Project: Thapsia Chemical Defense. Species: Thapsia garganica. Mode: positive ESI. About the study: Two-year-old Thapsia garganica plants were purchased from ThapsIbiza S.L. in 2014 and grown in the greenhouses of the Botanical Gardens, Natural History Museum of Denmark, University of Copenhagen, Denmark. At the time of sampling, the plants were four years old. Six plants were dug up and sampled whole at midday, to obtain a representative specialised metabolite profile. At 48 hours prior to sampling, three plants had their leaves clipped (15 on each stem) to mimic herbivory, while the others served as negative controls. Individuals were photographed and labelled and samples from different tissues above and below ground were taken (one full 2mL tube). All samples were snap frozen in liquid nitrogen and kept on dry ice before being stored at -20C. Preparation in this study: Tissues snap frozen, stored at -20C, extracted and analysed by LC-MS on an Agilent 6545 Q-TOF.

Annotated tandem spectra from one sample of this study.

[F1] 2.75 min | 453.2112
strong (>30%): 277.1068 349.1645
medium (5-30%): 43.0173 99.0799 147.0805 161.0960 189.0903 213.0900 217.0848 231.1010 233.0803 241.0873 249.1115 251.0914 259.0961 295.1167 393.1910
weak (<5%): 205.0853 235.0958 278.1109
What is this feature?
Ion C23H33O9+, likely [M+H]+ of C23H32O9; structure open. Likely class: Prenol lipids.
Peak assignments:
  m/z 43.0173 C2H3O+
  m/z 99.0799 C6H11O+
  m/z 147.0805 C10H11O+
  m/z 161.0960 C11H13O+
  m/z 189.0903 C12H13O2+
  m/z 205.0853 C12H13O3+
  m/z 213.0900 C14H13O2+
  m/z 217.0848 C13H13O3+
  m/z 231.1010 C14H15O3+
  m/z 233.0803 C13H13O4+
  m/z 235.0958 C13H15O4+
  m/z 249.1115 C14H17O4+
  m/z 251.0914 C13H15O5+
  m/z 259.0961 C15H15O4+ (C8H18O5 lost)
  m/z 277.1068 C15H17O5+ (C8H16O4 lost)
  m/z 295.1167 C15H19O6+ (C8H14O3 lost)
  m/z 349.1645 C19H25O6+ (C4H8O3 lost)
  m/z 393.1910 C21H29O7+ (C2H4O2 lost)

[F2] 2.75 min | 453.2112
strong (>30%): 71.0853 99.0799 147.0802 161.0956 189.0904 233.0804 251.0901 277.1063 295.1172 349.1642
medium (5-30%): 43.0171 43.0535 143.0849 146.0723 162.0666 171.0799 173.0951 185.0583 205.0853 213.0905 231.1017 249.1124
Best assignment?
Ion C23H33O9+, likely [M+H]+ of C23H32O9; structure open.
Peak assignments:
  m/z 43.0171 C2H3O+
  m/z 43.0535 C3H7+
  m/z 71.0853 C5H11+
  m/z 99.0799 C6H11O+
  m/z 143.0849 C11H11+
  m/z 146.0723 C10H10O+•
  m/z 147.0802 C10H11O+
  m/z 161.0956 C11H13O+
  m/z 171.0799 C12H11O+
  m/z 173.0951 C12H13O+
  m/z 185.0583 C12H9O2+
  m/z 189.0904 C12H13O2+
  m/z 205.0853 C12H13O3+
  m/z 213.0905 C14H13O2+
  m/z 231.1017 C14H15O3+
  m/z 233.0804 C13H13O4+
  m/z 249.1124 C14H17O4+
  m/z 251.0901 C13H15O5+
  m/z 277.1063 C15H17O5+ (C8H16O4 lost)
  m/z 295.1172 C15H19O6+ (C8H14O3 lost)
  m/z 349.1642 C19H25O6+ (C4H8O3 lost)

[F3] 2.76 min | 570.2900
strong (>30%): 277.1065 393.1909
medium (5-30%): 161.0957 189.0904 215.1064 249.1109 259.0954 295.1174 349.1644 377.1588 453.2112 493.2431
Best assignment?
Ion C28H44NO11+, likely [M+NH4]+ of C28H40O11; structure open.
Chance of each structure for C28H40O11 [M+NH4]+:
  CC=C(C)C(=O)OC1C(C)=C2C(C1OC(=O)CCCCC)C(C)(OC(C)=O)CC(O)C1(O)C2OC(=O)C1(C)O: 0.48
  none of these: 0.52
Peak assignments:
  m/z 161.0957 C11H13O+
  m/z 189.0904 C12H13O2+
  m/z 215.1064 C14H15O2+
  m/z 249.1109 C14H17O4+
  m/z 259.0954 C15H15O4+
  m/z 277.1065 C15H17O5+
  m/z 295.1174 C15H19O6+
  m/z 349.1644 C19H25O6+
  m/z 377.1588 C20H25O7+ (C8H19NO4 lost)
  m/z 393.1909 C21H29O7+ (C7H15NO4 lost)
  m/z 453.2112 C23H33O9+ (C5H11NO2 lost)
  m/z 493.2431 C26H37O9+ (C2H7NO2 lost)

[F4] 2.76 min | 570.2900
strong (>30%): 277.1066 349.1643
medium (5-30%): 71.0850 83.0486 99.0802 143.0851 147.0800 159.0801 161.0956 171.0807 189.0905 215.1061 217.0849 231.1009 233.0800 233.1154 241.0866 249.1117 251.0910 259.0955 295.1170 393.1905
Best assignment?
Ion C28H44NO11+, likely [M+NH4]+ of C28H40O11; structure open.
Chance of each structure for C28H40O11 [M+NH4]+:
  CC=C(C)C(=O)OC1C(C)=C2C(C1OC(=O)CCCCC)C(C)(OC(C)=O)CC(O)C1(O)C2OC(=O)C1(C)O: 0.18
  none of these: 0.82
Peak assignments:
  m/z 71.0850 C5H11+
  m/z 83.0486 C5H7O+
  m/z 99.0802 C6H11O+
  m/z 143.0851 C11H11+
  m/z 147.0800 C10H11O+
  m/z 159.0801 C11H11O+
  m/z 161.0956 C11H13O+
  m/z 171.0807 C12H11O+
  m/z 189.0905 C12H13O2+
  m/z 215.1061 C14H15O2+
  m/z 217.0849 C13H13O3+
  m/z 231.1009 C14H15O3+
  m/z 233.0800 C13H13O4+
  m/z 233.1154 C14H17O3+
  m/z 241.0866 C15H13O3+
  m/z 249.1117 C14H17O4+
  m/z 251.0910 C13H15O5+
  m/z 259.0955 C15H15O4+
  m/z 277.1066 C15H17O5+
  m/z 295.1170 C15H19O6+
  m/z 349.1643 C19H25O6+
  m/z 393.1905 C21H29O7+ (C7H15NO4 lost)

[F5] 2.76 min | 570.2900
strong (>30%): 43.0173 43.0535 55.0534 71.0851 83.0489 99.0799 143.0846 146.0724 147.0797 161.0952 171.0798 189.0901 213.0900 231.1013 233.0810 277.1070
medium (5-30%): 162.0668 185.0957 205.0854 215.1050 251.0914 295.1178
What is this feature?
Ion C28H44NO11+, likely [M+NH4]+ of C28H40O11; structure open.
Chance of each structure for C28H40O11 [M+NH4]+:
  CC=C(C)C(=O)OC1C(C)=C2C(C1OC(=O)CCCCC)C(C)(OC(C)=O)CC(O)C1(O)C2OC(=O)C1(C)O: 0.22
  none of these: 0.78
Peak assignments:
  m/z 43.0173 C2H3O+
  m/z 43.0535 C3H7+
  m/z 55.0534 C4H7+
  m/z 71.0851 C5H11+
  m/z 83.0489 C5H7O+
  m/z 99.0799 C6H11O+
  m/z 143.0846 C11H11+
  m/z 146.0724 C10H10O+•
  m/z 147.0797 C10H11O+
  m/z 161.0952 C11H13O+
  m/z 162.0668 C10H10O2+•
  m/z 171.0798 C12H11O+
  m/z 185.0957 C13H13O+
  m/z 189.0901 C12H13O2+
  m/z 205.0854 C12H13O3+
  m/z 213.0900 C14H13O2+
  m/z 215.1050 C14H15O2+
  m/z 231.1013 C14H15O3+
  m/z 233.0810 C13H13O4+
  m/z 251.0914 C13H15O5+
  m/z 277.1070 C15H17O5+
  m/z 295.1178 C15H19O6+

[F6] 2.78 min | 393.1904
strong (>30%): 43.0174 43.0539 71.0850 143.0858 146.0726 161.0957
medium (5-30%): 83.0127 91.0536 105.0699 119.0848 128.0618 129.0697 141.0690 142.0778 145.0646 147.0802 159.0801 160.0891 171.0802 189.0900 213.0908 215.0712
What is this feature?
Ion C21H29O7+, likely [M+H]+ of C21H28O7; structure open.
Peak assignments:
  m/z 43.0174 C2H3O+
  m/z 43.0539 C3H7+
  m/z 71.0850 C5H11+
  m/z 83.0127 C4H3O2+
  m/z 91.0536 C7H7+
  m/z 105.0699 C8H9+
  m/z 119.0848 C9H11+
  m/z 128.0618 C10H8+•
  m/z 129.0697 C10H9+
  m/z 141.0690 C11H9+
  m/z 142.0778 C11H10+•
  m/z 143.0858 C11H11+
  m/z 145.0646 C10H9O+
  m/z 146.0726 C10H10O+•
  m/z 147.0802 C10H11O+
  m/z 159.0801 C11H11O+
  m/z 161.0957 C11H13O+
  m/z 171.0802 C12H11O+
  m/z 189.0900 C12H13O2+
  m/z 213.0908 C14H13O2+ (C7H16O5 lost)
  m/z 215.0712 C13H11O3+ (C8H18O4 lost)

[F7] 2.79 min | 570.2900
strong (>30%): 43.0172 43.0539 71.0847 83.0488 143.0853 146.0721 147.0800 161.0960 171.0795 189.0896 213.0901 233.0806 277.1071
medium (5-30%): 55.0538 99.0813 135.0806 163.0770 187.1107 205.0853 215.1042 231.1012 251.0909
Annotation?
Ion C28H44NO11+, likely [M+NH4]+ of C28H40O11; structure open.
Chance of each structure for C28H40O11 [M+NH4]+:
  CC=C(C)C(=O)OC1C(C)=C2C(C1OC(=O)CCCCC)C(C)(OC(C)=O)CC(O)C1(O)C2OC(=O)C1(C)O: 0.22
  none of these: 0.78
Peak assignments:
  m/z 43.0172 C2H3O+
  m/z 43.0539 C3H7+
  m/z 55.0538 C4H7+
  m/z 71.0847 C5H11+
  m/z 83.0488 C5H7O+
  m/z 99.0813 C6H11O+
  m/z 135.0806 C9H11O+
  m/z 143.0853 C11H11+
  m/z 146.0721 C10H10O+•
  m/z 147.0800 C10H11O+
  m/z 161.0960 C11H13O+
  m/z 171.0795 C12H11O+
  m/z 187.1107 C13H15O+
  m/z 189.0896 C12H13O2+
  m/z 205.0853 C12H13O3+
  m/z 213.0901 C14H13O2+
  m/z 231.1012 C14H15O3+
  m/z 233.0806 C13H13O4+
  m/z 251.0909 C13H15O5+
  m/z 277.1071 C15H17O5+

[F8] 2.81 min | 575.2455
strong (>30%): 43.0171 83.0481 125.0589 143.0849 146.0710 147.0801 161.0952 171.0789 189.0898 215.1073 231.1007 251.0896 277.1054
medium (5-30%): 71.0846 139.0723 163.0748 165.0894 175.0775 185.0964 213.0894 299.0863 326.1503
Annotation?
Ion C28H40NaO11+, likely [M+Na]+ of C28H40O11; structure open. Another ion of the same compound would help confirm this.
Peak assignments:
  m/z 43.0171 C2H3O+
  m/z 71.0846 C5H11+
  m/z 83.0481 C5H7O+
  m/z 125.0589 C7H9O2+
  m/z 139.0723 C6H12NaO2+
  m/z 143.0849 C11H11+
  m/z 147.0801 C10H11O+
  m/z 161.0952 C11H13O+
  m/z 163.0748 C10H11O2+
  m/z 165.0894 C10H13O2+
  m/z 171.0789 C12H11O+
  m/z 185.0964 C13H13O+
  m/z 189.0898 C12H13O2+
  m/z 215.1073 C14H15O2+
  m/z 231.1007 C14H15O3+

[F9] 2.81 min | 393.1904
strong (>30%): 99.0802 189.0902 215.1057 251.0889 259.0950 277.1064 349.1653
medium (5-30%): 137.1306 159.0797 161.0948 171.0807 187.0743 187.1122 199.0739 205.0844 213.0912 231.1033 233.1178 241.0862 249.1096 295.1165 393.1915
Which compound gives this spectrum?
Tentative composition C21H29O7+.
Peak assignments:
  m/z 99.0802 C6H11O+
  m/z 159.0797 C11H11O+
  m/z 161.0948 C11H13O+
  m/z 171.0807 C12H11O+
  m/z 187.0743 C12H11O2+
  m/z 187.1122 C13H15O+
  m/z 189.0902 C12H13O2+
  m/z 199.0739 C13H11O2+ (C8H18O5 lost)
  m/z 205.0844 C12H13O3+ (C9H16O4 lost)
  m/z 213.0912 C14H13O2+ (C7H16O5 lost)
  m/z 215.1057 C14H15O2+ (C7H14O5 lost)
  m/z 233.1178 C14H17O3+ (C7H12O4 lost)
  m/z 249.1096 C14H17O4+ (C7H12O3 lost)
  m/z 251.0889 C13H15O5+ (C8H14O2 lost)
  m/z 259.0950 C15H15O4+ (C6H14O3 lost)
  m/z 277.1064 C15H17O5+ (C6H12O2 lost)
  m/z 295.1165 C15H19O6+ (C6H10O lost)
  m/z 349.1653 C19H25O6+ (C2H4O lost)
  m/z 393.1915 C21H29O7+ (precursor)

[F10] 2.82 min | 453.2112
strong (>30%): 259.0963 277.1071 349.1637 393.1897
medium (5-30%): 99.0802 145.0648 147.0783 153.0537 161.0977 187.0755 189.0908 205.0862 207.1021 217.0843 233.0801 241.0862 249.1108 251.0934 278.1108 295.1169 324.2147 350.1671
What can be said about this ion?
Ion C23H33O9+, likely [M+H]+ of C23H32O9; structure open. Likely class: Prenol lipids.
Peak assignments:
  m/z 99.0802 C6H11O+
  m/z 145.0648 C10H9O+
  m/z 153.0537 C8H9O3+
  m/z 187.0755 C12H11O2+
  m/z 189.0908 C12H13O2+
  m/z 205.0862 C12H13O3+
  m/z 207.1021 C12H15O3+
  m/z 217.0843 C13H13O3+
  m/z 233.0801 C13H13O4+
  m/z 241.0862 C15H13O3+
  m/z 249.1108 C14H17O4+
  m/z 259.0963 C15H15O4+ (C8H18O5 lost)
  m/z 277.1071 C15H17O5+ (C8H16O4 lost)
  m/z 295.1169 C15H19O6+ (C8H14O3 lost)
  m/z 349.1637 C19H25O6+ (C4H8O3 lost)
  m/z 393.1897 C21H29O7+ (C2H4O2 lost)

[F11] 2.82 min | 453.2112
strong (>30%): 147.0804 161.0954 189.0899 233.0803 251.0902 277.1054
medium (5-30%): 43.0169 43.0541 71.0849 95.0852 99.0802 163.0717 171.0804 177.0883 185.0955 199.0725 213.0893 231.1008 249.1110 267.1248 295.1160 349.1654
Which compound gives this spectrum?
Ion C23H33O9+, likely [M+H]+ of C23H32O9; structure open.
Peak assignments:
  m/z 43.0169 C2H3O+
  m/z 43.0541 C3H7+
  m/z 71.0849 C5H11+
  m/z 95.0852 C7H11+
  m/z 99.0802 C6H11O+
  m/z 147.0804 C10H11O+
  m/z 161.0954 C11H13O+
  m/z 171.0804 C12H11O+
  m/z 185.0955 C13H13O+
  m/z 189.0899 C12H13O2+
  m/z 213.0893 C14H13O2+
  m/z 231.1008 C14H15O3+
  m/z 233.0803 C13H13O4+
  m/z 249.1110 C14H17O4+
  m/z 251.0902 C13H15O5+
  m/z 277.1054 C15H17O5+ (C8H16O4 lost)
  m/z 295.1160 C15H19O6+ (C8H14O3 lost)
  m/z 349.1654 C19H25O6+ (C4H8O3 lost)

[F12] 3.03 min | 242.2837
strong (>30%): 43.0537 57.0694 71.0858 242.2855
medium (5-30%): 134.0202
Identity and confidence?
Ion formula C16H36N+; adduct and structure open. Likely class: Organonitrogen compounds.
Peak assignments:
  m/z 43.0537 C3H7+ (C13H29N lost)
  m/z 57.0694 C4H9+ (C12H27N lost)
  m/z 71.0858 C5H11+ (C11H25N lost)
  m/z 242.2855 C16H36N+ (precursor)

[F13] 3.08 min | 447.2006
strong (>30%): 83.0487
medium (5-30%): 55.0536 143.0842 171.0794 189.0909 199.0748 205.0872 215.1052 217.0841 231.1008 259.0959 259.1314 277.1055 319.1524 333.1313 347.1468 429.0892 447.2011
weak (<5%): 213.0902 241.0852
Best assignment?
Tentative composition C24H31O8+.
Peak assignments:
  m/z 55.0536 C4H7+
  m/z 83.0487 C5H7O+
  m/z 143.0842 C11H11+
  m/z 171.0794 C12H11O+
  m/z 189.0909 C12H13O2+
  m/z 199.0748 C13H11O2+
  m/z 213.0902 C14H13O2+
  m/z 215.1052 C14H15O2+
  m/z 217.0841 C13H13O3+
  m/z 231.1008 C14H15O3+
  m/z 241.0852 C15H13O3+
  m/z 259.0959 C15H15O4+ (C9H16O4 lost)
  m/z 259.1314 C16H19O3+ (C8H12O5 lost)
  m/z 277.1055 C15H17O5+ (C9H14O3 lost)
  m/z 319.1524 C18H23O5+ (C6H8O3 lost)
  m/z 333.1313 C18H21O6+ (C6H10O2 lost)
  m/z 347.1468 C19H23O6+ (C5H8O2 lost)
  m/z 447.2011 C24H31O8+ (precursor)

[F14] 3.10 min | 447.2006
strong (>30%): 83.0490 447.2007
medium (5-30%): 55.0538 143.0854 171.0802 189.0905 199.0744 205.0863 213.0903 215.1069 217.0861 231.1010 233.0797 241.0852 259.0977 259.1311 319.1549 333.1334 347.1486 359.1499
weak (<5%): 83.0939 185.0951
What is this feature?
Tentative composition C24H31O8+.
Peak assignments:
  m/z 55.0538 C4H7+
  m/z 83.0490 C5H7O+
  m/z 143.0854 C11H11+
  m/z 171.0802 C12H11O+
  m/z 185.0951 C13H13O+
  m/z 189.0905 C12H13O2+
  m/z 199.0744 C13H11O2+
  m/z 205.0863 C12H13O3+
  m/z 213.0903 C14H13O2+
  m/z 215.1069 C14H15O2+
  m/z 217.0861 C13H13O3+
  m/z 231.1010 C14H15O3+
  m/z 233.0797 C13H13O4+
  m/z 241.0852 C15H13O3+
  m/z 259.0977 C15H15O4+ (C9H16O4 lost)
  m/z 259.1311 C16H19O3+ (C8H12O5 lost)
  m/z 319.1549 C18H23O5+ (C6H8O3 lost)
  m/z 333.1334 C18H21O6+ (C6H10O2 lost)
  m/z 347.1486 C19H23O6+ (C5H8O2 lost)
  m/z 359.1499 C20H23O6+ (C4H8O2 lost)
  m/z 447.2007 C24H31O8+ (precursor)

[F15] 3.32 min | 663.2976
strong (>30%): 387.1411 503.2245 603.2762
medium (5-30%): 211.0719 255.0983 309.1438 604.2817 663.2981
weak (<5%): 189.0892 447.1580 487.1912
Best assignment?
Ion C32H48NaO13+, likely [M+Na]+ of C32H48O13; structure open. Likely class: Carboxylic acids and derivatives.
Peak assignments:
  m/z 211.0719 C12H12NaO2+
  m/z 255.0983 C14H16NaO3+
  m/z 309.1438 C18H22NaO3+
  m/z 447.1580 C21H28NaO9+
  m/z 487.1912 C24H32NaO9+ (C8H16O4 lost)
  m/z 603.2762 C30H44NaO11+ (C2H4O2 lost)
  m/z 663.2981 C32H48NaO13+ (precursor)

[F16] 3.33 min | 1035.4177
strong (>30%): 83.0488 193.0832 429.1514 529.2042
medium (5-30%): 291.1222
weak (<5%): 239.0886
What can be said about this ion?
Ion formula C52H68NaO20+; adduct and structure open.
Peak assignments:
  m/z 83.0488 C5H7O+
  m/z 193.0832 C9H14NaO3+
  m/z 239.0886 C10H16NaO5+
  m/z 291.1222 C16H19O5+

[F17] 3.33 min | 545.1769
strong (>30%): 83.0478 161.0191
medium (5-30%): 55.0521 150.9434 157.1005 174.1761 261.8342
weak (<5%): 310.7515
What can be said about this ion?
Ion C26H34KO10+, likely [M+K]+ of C26H34O10; structure open. Likely class: Benzodioxoles. Another ion of the same compound would help confirm this.
Peak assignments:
  m/z 83.0478 C5H7O+
  m/z 150.9434 C4KO4+
  m/z 157.1005 C12H13+

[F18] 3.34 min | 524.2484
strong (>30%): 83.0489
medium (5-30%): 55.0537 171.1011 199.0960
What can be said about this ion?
Ion C26H38NO10+, likely [M+NH4]+ of C26H34O10; structure open. Likely class: Benzodioxoles.
Chance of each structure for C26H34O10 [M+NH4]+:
  Neohelmanthicin A, CC=C(C)C(=O)OC(c1cc(OC)c2c(c1)OCO2)C(C)OC(=O)C(C)(O)C(C)OC(=O)C(C)=CC: 0.42
  none of these: 0.58
Peak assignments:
  m/z 55.0537 C4H7+
  m/z 83.0489 C5H7O+
  m/z 171.1011 C9H15O3+
  m/z 199.0960 C10H15O4+

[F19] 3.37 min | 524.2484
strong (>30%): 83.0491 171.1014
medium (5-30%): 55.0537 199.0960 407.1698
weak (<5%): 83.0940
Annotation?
Ion C26H38NO10+, likely [M+NH4]+ of C26H34O10; structure open. Likely class: Benzodioxoles.
Chance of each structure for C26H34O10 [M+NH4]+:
  Neohelmanthicin A, CC=C(C)C(=O)OC(c1cc(OC)c2c(c1)OCO2)C(C)OC(=O)C(C)(O)C(C)OC(=O)C(C)=CC: 0.42
  none of these: 0.58
Peak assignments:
  m/z 55.0537 C4H7+
  m/z 83.0491 C5H7O+
  m/z 171.1014 C9H15O3+
  m/z 199.0960 C10H15O4+
  m/z 407.1698 C21H27O8+ (C5H11NO2 lost)

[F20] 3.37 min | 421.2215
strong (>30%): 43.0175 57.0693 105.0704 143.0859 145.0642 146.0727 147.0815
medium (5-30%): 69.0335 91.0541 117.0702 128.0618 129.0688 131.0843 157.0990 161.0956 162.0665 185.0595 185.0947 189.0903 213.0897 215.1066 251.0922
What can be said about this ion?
Ion formula C23H33O7+; adduct and structure open. May be an in-source fragment.
Peak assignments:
  m/z 43.0175 C2H3O+
  m/z 57.0693 C4H9+
  m/z 69.0335 C4H5O+
  m/z 91.0541 C7H7+
  m/z 105.0704 C8H9+
  m/z 117.0702 C9H9+
  m/z 128.0618 C10H8+•
  m/z 129.0688 C10H9+
  m/z 131.0843 C10H11+
  m/z 143.0859 C11H11+
  m/z 145.0642 C10H9O+
  m/z 146.0727 C10H10O+•
  m/z 161.0956 C11H13O+
  m/z 162.0665 C10H10O2+•
  m/z 185.0595 C12H9O2+
  m/z 185.0947 C13H13O+
  m/z 189.0903 C12H13O2+
  m/z 213.0897 C14H13O2+
  m/z 215.1066 C14H15O2+
  m/z 251.0922 C13H15O5+ (C10H18O2 lost)

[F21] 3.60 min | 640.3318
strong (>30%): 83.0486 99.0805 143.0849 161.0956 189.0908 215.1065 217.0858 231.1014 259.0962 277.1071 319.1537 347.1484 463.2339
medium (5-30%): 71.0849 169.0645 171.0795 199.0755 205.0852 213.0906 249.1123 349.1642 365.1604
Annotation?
Ion C32H50NO12+, likely [M+NH4]+ of C32H46O12; structure open.
Chance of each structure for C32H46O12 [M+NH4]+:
  thapsigargicin, CC=C(C)C(=O)OC1C(C)=C2C(C1OC(=O)CCCCC)C(C)(OC(C)=O)CC(OC(=O)CCC)C1(O)C2OC(=O)C1(C)O: 0.43
  CC=C(C)C(=O)OC1C(C)=C2C(C1OC(=O)CCCC)C(C)(OC(C)=O)CC(OC(=O)C(C)CC)C1(O)C2OC(=O)C1(C)O: 0.07
  none of these: 0.50
Peak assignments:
  m/z 71.0849 C5H11+
  m/z 83.0486 C5H7O+
  m/z 99.0805 C6H11O+
  m/z 143.0849 C11H11+
  m/z 161.0956 C11H13O+
  m/z 169.0645 C12H9O+
  m/z 171.0795 C12H11O+
  m/z 189.0908 C12H13O2+
  m/z 199.0755 C13H11O2+
  m/z 205.0852 C12H13O3+
  m/z 213.0906 C14H13O2+
  m/z 215.1065 C14H15O2+
  m/z 217.0858 C13H13O3+
  m/z 231.1014 C14H15O3+
  m/z 249.1123 C14H17O4+
  m/z 259.0962 C15H15O4+
  m/z 277.1071 C15H17O5+
  m/z 319.1537 C18H23O5+
  m/z 347.1484 C19H23O6+
  m/z 349.1642 C19H25O6+
  m/z 365.1604 C19H25O7+
  m/z 463.2339 C25H35O8+ (C7H15NO4 lost)

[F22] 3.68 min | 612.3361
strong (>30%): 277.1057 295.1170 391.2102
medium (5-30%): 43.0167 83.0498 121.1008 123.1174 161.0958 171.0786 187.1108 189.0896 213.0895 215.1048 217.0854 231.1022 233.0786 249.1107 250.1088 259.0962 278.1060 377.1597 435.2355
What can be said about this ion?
Ion C31H50NO11+, likely [M+NH4]+ of C31H46O11; structure open.
Peak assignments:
  m/z 43.0167 C2H3O+
  m/z 83.0498 C5H7O+
  m/z 121.1008 C9H13+
  m/z 123.1174 C9H15+
  m/z 161.0958 C11H13O+
  m/z 187.1108 C13H15O+
  m/z 189.0896 C12H13O2+
  m/z 213.0895 C14H13O2+
  m/z 215.1048 C14H15O2+
  m/z 217.0854 C13H13O3+
  m/z 231.1022 C14H15O3+
  m/z 233.0786 C13H13O4+
  m/z 249.1107 C14H17O4+
  m/z 259.0962 C15H15O4+
  m/z 277.1057 C15H17O5+
  m/z 295.1170 C15H19O6+
  m/z 377.1597 C20H25O7+
  m/z 391.2102 C22H31O6+
  m/z 435.2355 C24H35O7+ (C7H15NO4 lost)

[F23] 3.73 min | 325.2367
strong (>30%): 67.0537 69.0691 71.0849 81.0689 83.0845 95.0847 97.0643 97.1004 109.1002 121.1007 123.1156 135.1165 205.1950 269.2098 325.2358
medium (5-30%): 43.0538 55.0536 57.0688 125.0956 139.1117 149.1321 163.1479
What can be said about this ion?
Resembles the [M+H-H2O]+ spectrum of MG 16:1 (m/z 311.2581); the precursor differs by +O -H2. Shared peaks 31, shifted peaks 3. That gives C19H33O4+. Probably CH2 oxidized to a carbonyl; the site is not known. The formula is firmer than the structure.
Peak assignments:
  m/z 55.0536 C4H7+
  m/z 57.0688 C4H9+
  m/z 67.0537 C5H7+
  m/z 69.0691 C5H9+
  m/z 71.0849 C5H11+
  m/z 81.0689 C6H9+
  m/z 83.0845 C6H11+
  m/z 95.0847 C7H11+
  m/z 97.0643 C6H9O+
  m/z 97.1004 C7H13+
  m/z 109.1002 C8H13+
  m/z 121.1007 C9H13+
  m/z 123.1156 C9H15+
  m/z 125.0956 C8H13O+
  m/z 135.1165 C10H15+ (C9H18O4 lost)
  m/z 139.1117 C9H15O+ (C10H18O3 lost)
  m/z 149.1321 C11H17+ (C8H16O4 lost)
  m/z 163.1479 C12H19+ (C7H14O4 lost)
  m/z 325.2358 C19H33O4+ (precursor)

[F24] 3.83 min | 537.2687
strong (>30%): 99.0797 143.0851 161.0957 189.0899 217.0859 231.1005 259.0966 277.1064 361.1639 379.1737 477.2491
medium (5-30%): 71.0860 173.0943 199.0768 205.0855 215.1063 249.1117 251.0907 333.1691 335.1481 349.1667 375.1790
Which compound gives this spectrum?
Ion C28H41O10+, likely [M+H]+ of C28H40O10; structure open.
Peak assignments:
  m/z 71.0860 C5H11+
  m/z 99.0797 C6H11O+
  m/z 143.0851 C11H11+
  m/z 161.0957 C11H13O+
  m/z 173.0943 C12H13O+
  m/z 189.0899 C12H13O2+
  m/z 205.0855 C12H13O3+
  m/z 215.1063 C14H15O2+
  m/z 217.0859 C13H13O3+
  m/z 231.1005 C14H15O3+
  m/z 249.1117 C14H17O4+
  m/z 251.0907 C13H15O5+
  m/z 259.0966 C15H15O4+
  m/z 277.1064 C15H17O5+
  m/z 333.1691 C19H25O5+
  m/z 335.1481 C18H23O6+
  m/z 361.1639 C20H25O6+ (C8H16O4 lost)
  m/z 375.1790 C21H27O6+ (C7H14O4 lost)
  m/z 379.1737 C20H27O7+ (C8H14O3 lost)
  m/z 477.2491 C26H37O8+ (C2H4O2 lost)

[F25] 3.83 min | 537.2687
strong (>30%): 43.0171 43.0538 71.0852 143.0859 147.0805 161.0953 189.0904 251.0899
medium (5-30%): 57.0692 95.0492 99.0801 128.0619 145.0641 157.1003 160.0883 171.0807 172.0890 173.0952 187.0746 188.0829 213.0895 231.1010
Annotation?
Ion formula C28H41O10+; adduct and structure open.
Peak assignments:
  m/z 43.0171 C2H3O+
  m/z 43.0538 C3H7+
  m/z 57.0692 C4H9+
  m/z 71.0852 C5H11+
  m/z 95.0492 C6H7O+
  m/z 99.0801 C6H11O+
  m/z 128.0619 C10H8+•
  m/z 143.0859 C11H11+
  m/z 145.0641 C10H9O+
  m/z 147.0805 C10H11O+
  m/z 157.1003 C12H13+
  m/z 160.0883 C11H12O+•
  m/z 161.0953 C11H13O+
  m/z 171.0807 C12H11O+
  m/z 172.0890 C12H12O+•
  m/z 173.0952 C12H13O+
  m/z 187.0746 C12H11O2+
  m/z 188.0829 C12H12O2+•
  m/z 189.0904 C12H13O2+
  m/z 213.0895 C14H13O2+
  m/z 231.1010 C14H15O3+
  m/z 251.0899 C13H15O5+
